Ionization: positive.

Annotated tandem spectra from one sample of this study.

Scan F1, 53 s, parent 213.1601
(55.055 | 15) [C4H7+]
(70.065 | 85) [C4H8N+]
(72.081 | 19) [C4H10N+]
(83.086 | 16) [C6H11+]
(88.076 | 100) [C4H10NO+]
(126.092 | 46) [C7H12NO+ (loss of C4H9NO)]
(168.102 | 15) [C9H14NO2+ (loss of C2H7N)]
(196.097 | 18)
(196.134 | 80) [C11H18NO2+ (loss of NH3)]
(213.160 | 26) [precursor]
Identity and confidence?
Composition C11H21N2O2+; not identified further. Confidence 0.99.

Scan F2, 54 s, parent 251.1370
(60.045 | 44) [C2H6NO+]
(120.081 | 46) [C8H10N+]
(136.062 | 23)
(138.053 | 44) [C5H9NNaO2+]
(154.084 | 34) [C6H13NNaO2+ (loss of C5H7NO)]
(166.086 | 64) [C9H12NO2+ (loss of C2H8NNaO)]
(192.102 | 11) [C11H14NO2+ (loss of H6NNaO)]
(207.113 | 23)
(225.004 | 10)
(251.137 | 100) [precursor]
What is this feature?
Likely formula C11H20N2O3 ([M+Na]+, ion C11H20N2NaO3+). Class: Carboxylic acids and derivatives. Another ion of the same compound would help confirm this. Confidence 0.91.

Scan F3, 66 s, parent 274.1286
(70.065 | 13) [C4H8N+]
(72.081 | 14) [C4H10N+]
(100.112 | 45) [C6H14N+]
(101.060 | 25) [C5H9O2+]
(156.102 | 17) [C8H14NO2+]
(196.097 | 27) [C10H14NO3+ (loss of C2H6O3)]
(232.118 | 14) [C10H18NO5+ (loss of C2H2O)]
(238.107 | 13) [C12H16NO4+ (loss of 2 H2O)]
(256.118 | 43) [C12H18NO5+ (loss of H2O)]
(274.128 | 100) [precursor]
Annotation?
Composition C12H20NO6+; not identified further. Confidence 0.99.

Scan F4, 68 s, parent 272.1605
(69.070 | 23) [C5H9+]
(86.097 | 83) [C5H12N+]
(113.071 | 100) [C5H9N2O+]
(141.066 | 58) [C6H9N2O2+]
(141.103 | 22) [C7H13N2O+]
(166.086 | 61) [C9H12NO2+]
(187.109 | 19) [C8H15N2O3+ (loss of C4H7NO)]
(212.092 | 87) [C10H14NO4+ (loss of C2H8N2)]
(215.139 | 33) [C10H19N2O3+ (loss of C2H3NO)]
(256.118 | 22)
What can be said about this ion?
Likely formula C12H21N3O4 ([M+H]+, ion C12H22N3O4+). Class: Carboxylic acids and derivatives. Confidence 0.92.

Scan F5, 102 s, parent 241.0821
(70.066 | 31) [C4H8N+]
(87.044 | 20) [C4H7O2+]
(102.091 | 12)
(134.097 | 17) [C9H12N+]
(137.035 | 8) [C6H5N2O2+]
(138.019 | 15) [C6H4NO3+]
(197.129 | 8)
(223.071 | 62) [C10H11N2O4+ (loss of H2O)]
(224.056 | 100) [C10H10NO5+ (loss of NH3)]
(225.059 | 10)
Which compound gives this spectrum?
Likely formula C10H12N2O5 ([M+H]+, ion C10H13N2O5+). Confidence 0.85.

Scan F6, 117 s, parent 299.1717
(70.065 | 5) [C4H8N+]
(86.097 | 6) [C5H12N+]
(89.060 | 23) [C4H9O2+]
(98.097 | 8) [C6H12N+]
(133.086 | 11) [C6H13O3+]
(155.118 | 14) [C8H15N2O+]
(183.113 | 7) [C9H15N2O2+]
(201.124 | 14) [C9H17N2O3+ (loss of C4H6N2O)]
(283.175 | 8)
(299.172 | 100) [precursor]
Identity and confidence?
Best formula C13H22N4O4 as [M+H]+; not identified further.

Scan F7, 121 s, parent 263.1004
(56.050 | 5) [C3H6N+]
(70.065 | 17) [C4H8N+]
(72.081 | 54) [C4H10N+]
(104.053 | 16)
(116.071 | 100) [C5H10NO2+]
(120.081 | 89) [C8H10N+]
(121.084 | 7)
(166.087 | 6) [C9H12NO2+ (loss of C2H4NNaO2)]
(245.090 | 34) [C11H14N2NaO3+ (loss of H2O)]
(263.100 | 24) [precursor]
Which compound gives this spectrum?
Composition C11H16N2NaO4+; not identified further. Another ion of the same compound would help confirm this. Confidence 0.97.

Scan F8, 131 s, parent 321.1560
(70.065 | 8) [C4H8N+]
(86.097 | 12) [C5H12N+]
(101.060 | 3) [C5H9O2+]
(143.118 | 6) [C7H15N2O+]
(150.059 | 3)
(203.093 | 40) [C10H11N4O+]
(204.097 | 5)
(221.103 | 18) [C10H13N4O2+]
(303.146 | 7) [C15H19N4O3+ (loss of H2O)]
(321.156 | 100) [precursor]
Identity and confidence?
Ion formula probably C15H21N4O4+. Another ion of the same compound would help confirm this. Confidence 0.66.
